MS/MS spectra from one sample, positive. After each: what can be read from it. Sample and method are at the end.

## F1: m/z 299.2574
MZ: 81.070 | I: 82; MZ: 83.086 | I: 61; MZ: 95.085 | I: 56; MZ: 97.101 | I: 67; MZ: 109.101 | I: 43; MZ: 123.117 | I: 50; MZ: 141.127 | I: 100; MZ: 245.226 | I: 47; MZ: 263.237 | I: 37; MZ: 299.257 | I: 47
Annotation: Ion formula C18H35O3+; adduct and structure open. Confidence 1.00. Eluted at 6.5 min.
Fragment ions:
299.257 = C18H35O3+ precursor
263.237 = C18H31O+ (loss of 2 H2O)
245.226 = C18H29+ (loss of 3 H2O)
141.127 = C9H17O+
123.117 = C9H15+
109.101 = C8H13+
97.101 = C7H13+
95.085 = C7H11+
83.086 = C6H11+
81.070 = C6H9+

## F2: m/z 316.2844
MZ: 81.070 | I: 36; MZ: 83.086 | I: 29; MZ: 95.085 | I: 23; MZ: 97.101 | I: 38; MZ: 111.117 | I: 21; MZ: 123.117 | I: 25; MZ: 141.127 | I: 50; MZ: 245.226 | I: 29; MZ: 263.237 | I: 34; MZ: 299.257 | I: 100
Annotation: Ion formula C18H38NO3+; adduct and structure open. Class: Fatty Acyls. Confidence 1.00. Eluted at 6.6 min.
Fragment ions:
299.257 = C18H35O3+ (loss of NH3)
263.237 = C18H31O+ (loss of 2 H2O + NH3)
245.226 = C18H29+ (loss of H9NO3)
141.127 = C9H17O+
123.117 = C9H15+
111.117 = C8H15+
97.101 = C7H13+
95.085 = C7H11+
83.086 = C6H11+
81.070 = C6H9+

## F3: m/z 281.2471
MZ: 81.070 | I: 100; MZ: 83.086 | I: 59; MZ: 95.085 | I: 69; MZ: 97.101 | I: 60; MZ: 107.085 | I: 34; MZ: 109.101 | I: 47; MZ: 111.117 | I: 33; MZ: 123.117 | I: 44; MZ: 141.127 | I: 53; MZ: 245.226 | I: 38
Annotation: Ion formula C18H33O2+; adduct and structure open. Class: Fatty Acyls. Confidence 1.00. Eluted at 6.6 min.
Fragment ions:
245.226 = C18H29+ (loss of 2 H2O)
141.127 = C9H17O+
123.117 = C9H15+
111.117 = C8H15+
109.101 = C8H13+
107.085 = C8H11+
97.101 = C7H13+
95.085 = C7H11+
83.086 = C6H11+
81.070 = C6H9+

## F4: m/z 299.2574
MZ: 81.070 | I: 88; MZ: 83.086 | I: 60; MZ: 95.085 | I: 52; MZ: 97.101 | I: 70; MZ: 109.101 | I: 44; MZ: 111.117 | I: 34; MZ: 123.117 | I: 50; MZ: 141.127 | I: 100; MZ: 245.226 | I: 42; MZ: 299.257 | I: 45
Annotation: Ion formula C18H35O3+; adduct and structure open. Confidence 1.00. Eluted at 6.6 min.
Fragment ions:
299.257 = C18H35O3+ precursor
245.226 = C18H29+ (loss of 3 H2O)
141.127 = C9H17O+
123.117 = C9H15+
111.117 = C8H15+
109.101 = C8H13+
97.101 = C7H13+
95.085 = C7H11+
83.086 = C6H11+
81.070 = C6H9+

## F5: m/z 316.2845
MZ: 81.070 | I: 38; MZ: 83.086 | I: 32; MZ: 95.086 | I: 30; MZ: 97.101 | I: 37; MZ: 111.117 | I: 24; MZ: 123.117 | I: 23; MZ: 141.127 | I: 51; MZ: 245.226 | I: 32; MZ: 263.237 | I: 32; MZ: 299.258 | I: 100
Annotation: Ion formula C18H38NO3+; adduct and structure open. Confidence 1.00. Eluted at 6.7 min.
Fragment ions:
299.258 = C18H35O3+ (loss of NH3)
263.237 = C18H31O+ (loss of 2 H2O + NH3)
245.226 = C18H29+ (loss of H9NO3)
141.127 = C9H17O+
123.117 = C9H15+
111.117 = C8H15+
97.101 = C7H13+
95.086 = C7H11+
83.086 = C6H11+
81.070 = C6H9+

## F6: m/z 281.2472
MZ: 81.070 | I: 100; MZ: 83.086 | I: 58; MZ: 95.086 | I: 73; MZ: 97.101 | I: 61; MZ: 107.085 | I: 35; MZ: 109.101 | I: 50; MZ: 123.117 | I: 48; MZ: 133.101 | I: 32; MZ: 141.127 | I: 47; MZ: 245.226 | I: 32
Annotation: Ion formula C18H33O2+; adduct and structure open. Confidence 1.00. Eluted at 6.7 min.
Fragment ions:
245.226 = C18H29+ (loss of 2 H2O)
141.127 = C9H17O+
133.101 = C10H13+
123.117 = C9H15+
109.101 = C8H13+
107.085 = C8H11+
97.101 = C7H13+
95.086 = C7H11+
83.086 = C6H11+
81.070 = C6H9+

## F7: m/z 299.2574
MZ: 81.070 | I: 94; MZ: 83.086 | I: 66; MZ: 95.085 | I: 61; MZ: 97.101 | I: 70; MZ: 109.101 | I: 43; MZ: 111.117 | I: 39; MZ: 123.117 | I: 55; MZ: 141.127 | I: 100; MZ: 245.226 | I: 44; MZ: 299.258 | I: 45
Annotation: Ion formula C18H35O3+; adduct and structure open. Confidence 1.00. Eluted at 6.7 min.
Fragment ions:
299.258 = C18H35O3+ precursor
245.226 = C18H29+ (loss of 3 H2O)
141.127 = C9H17O+
123.117 = C9H15+
111.117 = C8H15+
109.101 = C8H13+
97.101 = C7H13+
95.085 = C7H11+
83.086 = C6H11+
81.070 = C6H9+

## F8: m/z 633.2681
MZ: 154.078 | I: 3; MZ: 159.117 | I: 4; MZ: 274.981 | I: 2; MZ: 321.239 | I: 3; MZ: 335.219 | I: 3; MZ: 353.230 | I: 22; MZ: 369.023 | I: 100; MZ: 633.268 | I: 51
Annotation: No confident match or formula. Eluted at 6.8 min.

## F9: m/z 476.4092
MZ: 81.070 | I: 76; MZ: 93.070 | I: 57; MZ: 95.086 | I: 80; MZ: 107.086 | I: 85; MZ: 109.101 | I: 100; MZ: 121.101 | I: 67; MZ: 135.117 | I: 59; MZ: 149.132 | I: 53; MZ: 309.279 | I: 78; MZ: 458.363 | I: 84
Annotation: Ion formula C30H54NO3+; adduct and structure open. Confidence 0.99. Eluted at 6.8 min.
Fragment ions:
309.279 = C20H37O2+
149.132 = C11H17+
135.117 = C10H15+
121.101 = C9H13+
109.101 = C8H13+
107.086 = C8H11+
95.086 = C7H11+
93.070 = C7H9+
81.070 = C6H9+

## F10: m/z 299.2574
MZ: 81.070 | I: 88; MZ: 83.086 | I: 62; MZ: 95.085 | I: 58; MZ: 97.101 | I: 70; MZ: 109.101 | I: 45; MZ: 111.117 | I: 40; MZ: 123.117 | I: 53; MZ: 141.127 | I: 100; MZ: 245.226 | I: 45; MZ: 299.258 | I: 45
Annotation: Ion formula C18H35O3+; adduct and structure open. Confidence 1.00. Eluted at 6.8 min.
Fragment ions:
299.258 = C18H35O3+ precursor
245.226 = C18H29+ (loss of 3 H2O)
141.127 = C9H17O+
123.117 = C9H15+
111.117 = C8H15+
109.101 = C8H13+
97.101 = C7H13+
95.085 = C7H11+
83.086 = C6H11+
81.070 = C6H9+

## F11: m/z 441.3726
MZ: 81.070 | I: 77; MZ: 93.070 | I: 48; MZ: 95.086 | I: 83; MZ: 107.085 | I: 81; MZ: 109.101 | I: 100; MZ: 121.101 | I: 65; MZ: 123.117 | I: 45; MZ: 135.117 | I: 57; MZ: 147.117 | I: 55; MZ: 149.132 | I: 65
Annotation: Likely formula C30H48O2 ([M+H]+, ion C30H49O2+). Confidence 0.83. Eluted at 6.9 min.
Fragment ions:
149.132 = C11H17+
147.117 = C11H15+
135.117 = C10H15+
123.117 = C9H15+
121.101 = C9H13+
109.101 = C8H13+
107.085 = C8H11+
95.086 = C7H11+
93.070 = C7H9+
81.070 = C6H9+
Possible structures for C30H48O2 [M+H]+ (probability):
0.08 allobetulone, CC1(C)CCC23CCC4(C)C(CCC5C6(C)CCC(=O)C(C)(C)C6CCC54C)C2C1OC3
0.06 Canophyllal, CC1C(=O)CCC2C1(C)CCC1C2(C)CCC2(C)C3CC(C)(C)CCC3(C=O)CCC12C
0.86 not listed

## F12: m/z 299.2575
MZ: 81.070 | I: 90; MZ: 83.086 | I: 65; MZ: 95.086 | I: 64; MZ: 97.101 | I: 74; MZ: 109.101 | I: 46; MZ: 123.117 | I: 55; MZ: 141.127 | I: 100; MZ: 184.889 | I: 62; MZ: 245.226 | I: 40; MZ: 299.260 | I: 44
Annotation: Ion formula C18H35O3+; adduct and structure open. Confidence 1.00. Eluted at 6.9 min.
Fragment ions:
299.260 = C18H35O3+ precursor
245.226 = C18H29+ (loss of 3 H2O)
141.127 = C9H17O+
123.117 = C9H15+
109.101 = C8H13+
97.101 = C7H13+
95.086 = C7H11+
83.086 = C6H11+
81.070 = C6H9+

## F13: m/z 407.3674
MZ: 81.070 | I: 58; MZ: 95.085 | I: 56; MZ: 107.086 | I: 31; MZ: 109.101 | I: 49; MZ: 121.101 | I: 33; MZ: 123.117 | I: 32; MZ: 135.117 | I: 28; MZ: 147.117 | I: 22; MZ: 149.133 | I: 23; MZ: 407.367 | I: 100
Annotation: Ion formula C30H47+; adduct and structure open. Confidence 0.97. Eluted at 7.0 min.
Fragment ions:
407.367 = C30H47+ precursor
149.133 = C11H17+
147.117 = C11H15+
135.117 = C10H15+
123.117 = C9H15+
121.101 = C9H13+
109.101 = C8H13+
107.086 = C8H11+
95.085 = C7H11+
81.070 = C6H9+

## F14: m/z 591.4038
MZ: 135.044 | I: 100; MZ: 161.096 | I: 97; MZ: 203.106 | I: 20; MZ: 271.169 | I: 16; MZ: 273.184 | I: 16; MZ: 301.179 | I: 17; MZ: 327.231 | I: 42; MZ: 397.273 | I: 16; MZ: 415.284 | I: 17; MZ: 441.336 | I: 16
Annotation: Ion formula probably C38H55O5+. Confidence 0.80. Eluted at 7.1 min.
Fragment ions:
441.336 = C29H45O3+
415.284 = C26H39O4+
397.273 = C26H37O3+
327.231 = C22H31O2+
301.179 = C19H25O3+
273.184 = C18H25O2+
271.169 = C18H23O2+
203.106 = C13H15O2+
161.096 = C11H13O+
135.044 = C8H7O2+

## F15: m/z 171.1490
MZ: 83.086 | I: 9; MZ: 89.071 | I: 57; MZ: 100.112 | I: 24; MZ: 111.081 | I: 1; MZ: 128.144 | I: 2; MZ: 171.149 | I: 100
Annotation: Likely formula C9H18N2O ([M+H]+, ion C9H19N2O+). Confidence 0.98. Eluted at 7.6 min.
Fragment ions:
171.149 = C9H19N2O+ precursor
100.112 = C6H14N+ (loss of C3H5NO)
89.071 = C3H9N2O+ (loss of C6H10)
83.086 = C6H11+ (loss of C3H8N2O)
Possible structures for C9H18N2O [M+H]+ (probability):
0.24 1-Cyclohexyl-3-ethylurea, CCNC(=O)NC1CCCCC1
0.07 2-amino-N-cyclohexylpropanamide, CC(N)C(=O)NC1CCCCC1
0.69 not listed

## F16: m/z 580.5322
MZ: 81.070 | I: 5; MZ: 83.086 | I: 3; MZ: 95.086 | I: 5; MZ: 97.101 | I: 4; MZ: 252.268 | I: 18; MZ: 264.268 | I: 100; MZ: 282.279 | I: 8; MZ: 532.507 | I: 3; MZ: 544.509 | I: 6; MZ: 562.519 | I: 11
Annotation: Likely formula C36H69NO4 ([M+H]+, ion C36H70NO4+). Confidence 0.97. Eluted at 7.7 min.
Fragment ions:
562.519 = C36H68NO3+ (loss of H2O)
544.509 = C36H66NO2+ (loss of 2 H2O)
282.279 = C18H36NO+
264.268 = C18H34N+
252.268 = C17H34N+
95.086 = C7H11+
81.070 = C6H9+

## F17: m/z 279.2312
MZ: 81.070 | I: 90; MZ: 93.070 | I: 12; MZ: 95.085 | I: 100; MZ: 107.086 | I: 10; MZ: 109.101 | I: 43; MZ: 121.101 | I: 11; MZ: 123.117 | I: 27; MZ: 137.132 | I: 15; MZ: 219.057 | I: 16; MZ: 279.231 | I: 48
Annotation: C18H30O2, seen as [M+H]+: FA 18:3. Eluted at 7.7 min.
Fragment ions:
279.231 = C18H31O2+ precursor
137.132 = C10H17+
123.117 = C9H15+
121.101 = C9H13+
109.101 = C8H13+
107.086 = C8H11+
95.085 = C7H11+
93.070 = C7H9+
81.070 = C6H9+

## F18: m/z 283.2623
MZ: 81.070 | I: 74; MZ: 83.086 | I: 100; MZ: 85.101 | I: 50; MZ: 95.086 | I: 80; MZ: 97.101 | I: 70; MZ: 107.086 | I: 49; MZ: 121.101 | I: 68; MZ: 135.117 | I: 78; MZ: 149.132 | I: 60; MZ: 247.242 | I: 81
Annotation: Ion formula C18H35O2+; adduct and structure open. Confidence 1.00. Eluted at 8.1 min.
Fragment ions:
247.242 = C18H31+ (loss of 2 H2O)
149.132 = C11H17+
135.117 = C10H15+
121.101 = C9H13+
107.086 = C8H11+
97.101 = C7H13+
95.086 = C7H11+
85.101 = C6H13+
83.086 = C6H11+
81.070 = C6H9+

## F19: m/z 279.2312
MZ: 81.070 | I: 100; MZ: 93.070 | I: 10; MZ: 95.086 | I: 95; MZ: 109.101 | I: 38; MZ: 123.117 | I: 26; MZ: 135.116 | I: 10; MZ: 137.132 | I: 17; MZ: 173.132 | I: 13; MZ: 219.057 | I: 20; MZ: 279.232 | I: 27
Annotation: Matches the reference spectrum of FA 18:3: C18H30O2, ion [M+H]+. Eluted at 8.5 min.
Fragment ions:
279.232 = C18H31O2+ precursor
137.132 = C10H17+
135.116 = C10H15+
123.117 = C9H15+
109.101 = C8H13+
95.086 = C7H11+
93.070 = C7H9+
81.070 = C6H9+

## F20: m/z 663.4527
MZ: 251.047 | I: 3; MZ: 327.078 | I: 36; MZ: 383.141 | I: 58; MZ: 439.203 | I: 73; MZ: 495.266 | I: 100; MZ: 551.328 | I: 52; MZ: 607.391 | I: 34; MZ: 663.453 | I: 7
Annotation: No confident match or formula. Eluted at 8.6 min.

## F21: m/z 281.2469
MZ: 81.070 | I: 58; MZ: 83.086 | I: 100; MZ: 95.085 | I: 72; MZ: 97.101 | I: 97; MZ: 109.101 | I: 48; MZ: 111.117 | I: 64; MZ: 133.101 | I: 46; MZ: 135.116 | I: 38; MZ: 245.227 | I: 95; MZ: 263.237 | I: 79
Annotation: Likely formula C18H32O2 ([M+H]+, ion C18H33O2+). Confidence 0.83. Eluted at 8.7 min.
Fragment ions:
263.237 = C18H31O+ (loss of H2O)
245.227 = C18H29+ (loss of 2 H2O)
135.116 = C10H15+
133.101 = C10H13+
111.117 = C8H15+
109.101 = C8H13+
97.101 = C7H13+
95.085 = C7H11+
83.086 = C6H11+
81.070 = C6H9+

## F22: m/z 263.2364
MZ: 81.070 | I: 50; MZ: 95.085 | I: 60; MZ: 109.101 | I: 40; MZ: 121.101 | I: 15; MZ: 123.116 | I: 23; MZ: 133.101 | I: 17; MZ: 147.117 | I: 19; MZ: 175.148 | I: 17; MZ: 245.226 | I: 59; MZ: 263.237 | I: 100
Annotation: Ion formula C18H31O+; adduct and structure open. Class: Fatty Acyls. Confidence 1.00. Eluted at 8.7 min.
Fragment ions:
263.237 = C18H31O+ precursor
245.226 = C18H29+ (loss of H2O)
175.148 = C13H19+ (loss of C5H12O)
147.117 = C11H15+
133.101 = C10H13+
123.116 = C9H15+
121.101 = C9H13+
109.101 = C8H13+
95.085 = C7H11+
81.070 = C6H9+

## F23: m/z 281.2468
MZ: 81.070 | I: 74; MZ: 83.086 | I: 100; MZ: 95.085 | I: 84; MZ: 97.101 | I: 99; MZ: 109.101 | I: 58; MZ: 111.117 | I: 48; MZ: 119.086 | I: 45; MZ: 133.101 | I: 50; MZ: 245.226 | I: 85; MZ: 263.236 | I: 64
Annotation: Ion formula C18H33O2+; adduct and structure open. Class: Fatty Acyls. Confidence 1.00. Eluted at 8.8 min.
Fragment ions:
263.236 = C18H31O+ (loss of H2O)
245.226 = C18H29+ (loss of 2 H2O)
133.101 = C10H13+
119.086 = C9H11+
111.117 = C8H15+
109.101 = C8H13+
97.101 = C7H13+
95.085 = C7H11+
83.086 = C6H11+
81.070 = C6H9+

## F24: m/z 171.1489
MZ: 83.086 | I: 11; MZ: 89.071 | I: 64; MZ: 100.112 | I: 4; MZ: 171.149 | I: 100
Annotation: Likely formula C9H18N2O ([M+H]+, ion C9H19N2O+). Confidence 0.94. Eluted at 8.9 min.
Fragment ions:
171.149 = C9H19N2O+ precursor
100.112 = C6H14N+ (loss of C3H5NO)
89.071 = C3H9N2O+ (loss of C6H10)
83.086 = C6H11+ (loss of C3H8N2O)
Possible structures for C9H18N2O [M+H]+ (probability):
0.08 2-amino-N-cyclohexylpropanamide, CC(N)C(=O)NC1CCCCC1
0.04 2-(methylamino)-N-(1-methylcyclopentyl)acetamide, CNCC(=O)NC1(C)CCCC1
0.04 1-Cyclohexyl-3-ethylurea, CCNC(=O)NC1CCCCC1
0.84 not listed

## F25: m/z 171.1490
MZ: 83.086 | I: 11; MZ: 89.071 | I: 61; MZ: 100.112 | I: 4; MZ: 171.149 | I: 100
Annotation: Likely formula C9H18N2O ([M+H]+, ion C9H19N2O+). Confidence 0.94. Eluted at 9.2 min.
Fragment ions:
171.149 = C9H19N2O+ precursor
100.112 = C6H14N+ (loss of C3H5NO)
89.071 = C3H9N2O+ (loss of C6H10)
83.086 = C6H11+ (loss of C3H8N2O)
Possible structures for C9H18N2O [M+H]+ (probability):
0.08 2-amino-N-cyclohexylpropanamide, CC(N)C(=O)NC1CCCCC1
0.04 2-(methylamino)-N-(1-methylcyclopentyl)acetamide, CNCC(=O)NC1(C)CCCC1
0.04 1-Cyclohexyl-3-ethylurea, CCNC(=O)NC1CCCCC1
0.84 not listed

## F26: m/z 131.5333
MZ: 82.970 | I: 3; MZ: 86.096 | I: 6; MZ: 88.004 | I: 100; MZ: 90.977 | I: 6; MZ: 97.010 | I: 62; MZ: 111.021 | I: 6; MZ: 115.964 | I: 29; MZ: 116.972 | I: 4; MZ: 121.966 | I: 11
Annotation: No confident match or formula. Eluted at 9.3 min.

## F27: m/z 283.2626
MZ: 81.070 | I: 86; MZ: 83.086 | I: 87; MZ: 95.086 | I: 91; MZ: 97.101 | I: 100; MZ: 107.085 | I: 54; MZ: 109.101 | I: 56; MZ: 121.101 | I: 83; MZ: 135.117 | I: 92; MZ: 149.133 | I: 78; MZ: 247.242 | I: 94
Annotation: Ion formula C18H35O2+; adduct and structure open. Confidence 1.00. Eluted at 9.4 min.
Fragment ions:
247.242 = C18H31+ (loss of 2 H2O)
149.133 = C11H17+
135.117 = C10H15+
121.101 = C9H13+
109.101 = C8H13+
107.085 = C8H11+
97.101 = C7H13+
95.086 = C7H11+
83.086 = C6H11+
81.070 = C6H9+

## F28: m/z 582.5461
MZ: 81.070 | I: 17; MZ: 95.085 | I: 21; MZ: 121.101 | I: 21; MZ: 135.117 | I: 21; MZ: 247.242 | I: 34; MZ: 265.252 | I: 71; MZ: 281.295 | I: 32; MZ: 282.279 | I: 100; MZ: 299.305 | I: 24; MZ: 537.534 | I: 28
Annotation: Ion formula C36H72NO4+; adduct and structure open. Confidence 0.92. Eluted at 9.4 min.
Fragment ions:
282.279 = C18H36NO+
265.252 = C18H33O+
247.242 = C18H31+
135.117 = C10H15+
121.101 = C9H13+
95.085 = C7H11+
81.070 = C6H9+

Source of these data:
Sample origin: Homo sapiens
Acquired on: Q Exactive
Clinical group: no disease reported
Method: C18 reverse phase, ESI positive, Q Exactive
Extract: methanol-water (1:1)
Material: tooth powder
Dataset: phase2 1000 teeth
Tags: Teeth, Stains
